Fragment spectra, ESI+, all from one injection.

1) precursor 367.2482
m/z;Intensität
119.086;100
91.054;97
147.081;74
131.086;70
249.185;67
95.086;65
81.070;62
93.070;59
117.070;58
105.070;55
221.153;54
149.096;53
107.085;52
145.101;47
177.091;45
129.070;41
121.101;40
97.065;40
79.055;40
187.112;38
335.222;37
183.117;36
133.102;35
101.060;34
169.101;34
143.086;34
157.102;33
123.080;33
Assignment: Ion C21H35O5+, likely [M+H]+ of C21H34O5; structure open. Eluted at 641 s.
Peak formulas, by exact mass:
m/z 79.055 C6H7+
m/z 81.070 C6H9+
m/z 91.054 C7H7+
m/z 93.070 C7H9+
m/z 95.086 C7H11+
m/z 97.065 C6H9O+
m/z 101.060 C5H9O2+
m/z 105.070 C8H9+
m/z 107.085 C8H11+
m/z 117.070 C9H9+
m/z 119.086 C9H11+
m/z 121.101 C9H13+
m/z 123.080 C8H11O+
m/z 129.070 C10H9+
m/z 131.086 C10H11+
m/z 133.102 C10H13+
m/z 143.086 C11H11+
m/z 145.101 C11H13+
m/z 147.081 C10H11O+
m/z 149.096 C10H13O+
m/z 157.102 C12H13+
m/z 169.101 C13H13+
m/z 177.091 C11H13O2+
m/z 183.117 C14H15+
m/z 187.112 C13H15O+
m/z 221.153 C14H21O2+
m/z 249.185 C16H25O2+
m/z 335.222 C20H31O4+

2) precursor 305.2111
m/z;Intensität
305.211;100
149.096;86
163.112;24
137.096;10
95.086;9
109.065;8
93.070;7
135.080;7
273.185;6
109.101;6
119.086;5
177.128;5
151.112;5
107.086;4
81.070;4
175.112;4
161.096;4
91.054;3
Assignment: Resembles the [M+H-H2O]+ spectrum of FA 18:3;O (m/z 277.2162); the precursor differs by +CO. Ion formula C19H29O3+. The link is tentative. Eluted at 645 s.
Peak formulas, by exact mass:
m/z 81.070 C6H9+
m/z 91.054 C7H7+
m/z 93.070 C7H9+
m/z 95.086 C7H11+
m/z 107.086 C8H11+
m/z 109.065 C7H9O+
m/z 109.101 C8H13+
m/z 119.086 C9H11+
m/z 135.080 C9H11O+
m/z 137.096 C9H13O+
m/z 149.096 C10H13O+
m/z 151.112 C10H15O+
m/z 161.096 C11H13O+
m/z 163.112 C11H15O+
m/z 175.112 C12H15O+
m/z 177.128 C12H17O+
m/z 305.211 C19H29O3+ (precursor)

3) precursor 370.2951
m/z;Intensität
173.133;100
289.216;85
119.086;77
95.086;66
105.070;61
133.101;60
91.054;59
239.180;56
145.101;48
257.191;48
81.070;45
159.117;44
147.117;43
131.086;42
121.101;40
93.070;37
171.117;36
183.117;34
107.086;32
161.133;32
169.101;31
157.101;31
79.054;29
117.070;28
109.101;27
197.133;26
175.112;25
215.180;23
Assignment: Ion C21H40NO4+, likely [M+NH4]+ of C21H36O4; structure open. Eluted at 645 s.
Peak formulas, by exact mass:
m/z 79.054 C6H7+
m/z 81.070 C6H9+
m/z 91.054 C7H7+
m/z 93.070 C7H9+
m/z 95.086 C7H11+
m/z 105.070 C8H9+
m/z 107.086 C8H11+
m/z 109.101 C8H13+
m/z 117.070 C9H9+
m/z 119.086 C9H11+
m/z 121.101 C9H13+
m/z 131.086 C10H11+
m/z 133.101 C10H13+
m/z 145.101 C11H13+
m/z 147.117 C11H15+
m/z 157.101 C12H13+
m/z 159.117 C12H15+
m/z 161.133 C12H17+
m/z 169.101 C13H13+
m/z 171.117 C13H15+
m/z 173.133 C13H17+
m/z 175.112 C12H15O+
m/z 183.117 C14H15+
m/z 197.133 C15H17+
m/z 239.180 C18H23+
m/z 257.191 C18H25O+
m/z 289.216 C19H29O2+

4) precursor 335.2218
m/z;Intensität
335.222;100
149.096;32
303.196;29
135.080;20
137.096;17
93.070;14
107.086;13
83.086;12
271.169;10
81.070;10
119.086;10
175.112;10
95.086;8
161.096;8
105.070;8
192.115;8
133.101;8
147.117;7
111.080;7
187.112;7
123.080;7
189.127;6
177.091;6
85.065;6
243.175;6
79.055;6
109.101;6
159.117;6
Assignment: Ion formula C20H31O4+; adduct and structure open. Eluted at 647 s.
Peak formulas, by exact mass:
m/z 79.055 C6H7+
m/z 81.070 C6H9+
m/z 83.086 C6H11+
m/z 85.065 C5H9O+
m/z 93.070 C7H9+
m/z 95.086 C7H11+
m/z 105.070 C8H9+
m/z 107.086 C8H11+
m/z 109.101 C8H13+
m/z 111.080 C7H11O+
m/z 119.086 C9H11+
m/z 123.080 C8H11O+
m/z 133.101 C10H13+
m/z 135.080 C9H11O+
m/z 137.096 C9H13O+
m/z 147.117 C11H15+
m/z 149.096 C10H13O+
m/z 159.117 C12H15+
m/z 161.096 C11H13O+
m/z 175.112 C12H15O+
m/z 177.091 C11H13O2+
m/z 187.112 C13H15O+
m/z 189.127 C13H17O+
m/z 192.115 C12H16O2+•
m/z 243.175 C17H23O+
m/z 271.169 C18H23O2+
m/z 303.196 C19H27O3+
m/z 335.222 C20H31O4+ (precursor)

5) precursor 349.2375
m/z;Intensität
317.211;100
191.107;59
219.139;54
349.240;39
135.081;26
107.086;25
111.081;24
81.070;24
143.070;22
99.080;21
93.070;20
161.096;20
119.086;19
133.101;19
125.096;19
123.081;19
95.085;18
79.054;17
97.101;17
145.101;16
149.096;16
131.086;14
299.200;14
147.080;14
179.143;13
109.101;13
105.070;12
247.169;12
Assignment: Ion formula C21H33O4+; adduct and structure open. Eluted at 648 s.
Peak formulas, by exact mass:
m/z 79.054 C6H7+
m/z 81.070 C6H9+
m/z 93.070 C7H9+
m/z 95.085 C7H11+
m/z 97.101 C7H13+
m/z 99.080 C6H11O+
m/z 105.070 C8H9+
m/z 107.086 C8H11+
m/z 109.101 C8H13+
m/z 111.081 C7H11O+
m/z 119.086 C9H11+
m/z 123.081 C8H11O+
m/z 125.096 C8H13O+
m/z 131.086 C10H11+
m/z 133.101 C10H13+
m/z 135.081 C9H11O+
m/z 143.070 C7H11O3+
m/z 145.101 C11H13+
m/z 147.080 C10H11O+
m/z 149.096 C10H13O+
m/z 161.096 C11H13O+
m/z 179.143 C12H19O+
m/z 191.107 C12H15O2+
m/z 219.139 C14H19O2+
m/z 247.169 C16H23O2+
m/z 299.200 C20H27O2+
m/z 317.211 C20H29O3+
m/z 349.240 C21H33O4+ (precursor)

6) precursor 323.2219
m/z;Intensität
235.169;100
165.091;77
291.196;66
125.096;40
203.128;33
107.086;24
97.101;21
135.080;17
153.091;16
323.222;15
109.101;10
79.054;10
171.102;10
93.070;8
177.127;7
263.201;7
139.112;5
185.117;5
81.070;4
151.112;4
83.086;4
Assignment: Ion C19H31O4+, likely [M+H]+ of C19H30O4; structure open. Eluted at 649 s.
Peak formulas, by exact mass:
m/z 79.054 C6H7+
m/z 81.070 C6H9+
m/z 83.086 C6H11+
m/z 93.070 C7H9+
m/z 97.101 C7H13+
m/z 107.086 C8H11+
m/z 109.101 C8H13+
m/z 125.096 C8H13O+
m/z 135.080 C9H11O+
m/z 139.112 C9H15O+
m/z 151.112 C10H15O+
m/z 153.091 C9H13O2+
m/z 165.091 C10H13O2+
m/z 171.102 C9H15O3+
m/z 177.127 C12H17O+
m/z 185.117 C10H17O3+
m/z 203.128 C10H19O4+
m/z 235.169 C15H23O2+
m/z 263.201 C17H27O2+
m/z 291.196 C18H27O3+
m/z 323.222 C19H31O4+ (precursor)

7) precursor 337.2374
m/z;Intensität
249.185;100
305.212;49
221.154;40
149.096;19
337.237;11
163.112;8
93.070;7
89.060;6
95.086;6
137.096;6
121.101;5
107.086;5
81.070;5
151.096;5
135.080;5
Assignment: Ion formula C20H33O4+; adduct and structure open. Eluted at 650 s.
Peak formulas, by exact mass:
m/z 81.070 C6H9+
m/z 93.070 C7H9+
m/z 95.086 C7H11+
m/z 107.086 C8H11+
m/z 121.101 C9H13+
m/z 135.080 C9H11O+
m/z 137.096 C9H13O+
m/z 149.096 C10H13O+
m/z 151.096 C6H15O4+
m/z 163.112 C11H15O+
m/z 221.154 C14H21O2+
m/z 249.185 C16H25O2+
m/z 305.212 C19H29O3+
m/z 337.237 C20H33O4+ (precursor)

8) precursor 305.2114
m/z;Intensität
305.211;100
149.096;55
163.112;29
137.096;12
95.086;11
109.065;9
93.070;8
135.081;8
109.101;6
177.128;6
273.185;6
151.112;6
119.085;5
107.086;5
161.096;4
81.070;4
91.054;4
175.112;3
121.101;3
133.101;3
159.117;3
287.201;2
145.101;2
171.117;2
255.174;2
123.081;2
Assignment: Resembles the [M+H-H2O]+ spectrum of FA 18:3;O (m/z 277.2162); the precursor differs by +CO. That gives C19H29O3+. The formula is firmer than the structure. Co-elutes with scan 7, which gives this ion as a fragment: possibly formed in the source. Eluted at 653 s.
Peak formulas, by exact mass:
m/z 81.070 C6H9+
m/z 91.054 C7H7+
m/z 93.070 C7H9+
m/z 95.086 C7H11+
m/z 107.086 C8H11+
m/z 109.065 C7H9O+
m/z 109.101 C8H13+
m/z 119.085 C9H11+
m/z 121.101 C9H13+
m/z 123.081 C8H11O+
m/z 133.101 C10H13+
m/z 135.081 C9H11O+
m/z 137.096 C9H13O+
m/z 145.101 C11H13+
m/z 149.096 C10H13O+
m/z 151.112 C10H15O+
m/z 159.117 C12H15+
m/z 161.096 C11H13O+
m/z 163.112 C11H15O+
m/z 171.117 C13H15+
m/z 175.112 C12H15O+
m/z 177.128 C12H17O+
m/z 287.201 C19H27O2+
m/z 305.211 C19H29O3+ (precursor)

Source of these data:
Source given for the study: Ocean Environmental Samples
Instrument: Q Exactive
Method: Q Exactive
Study: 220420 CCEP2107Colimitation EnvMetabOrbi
Tags: Ocean
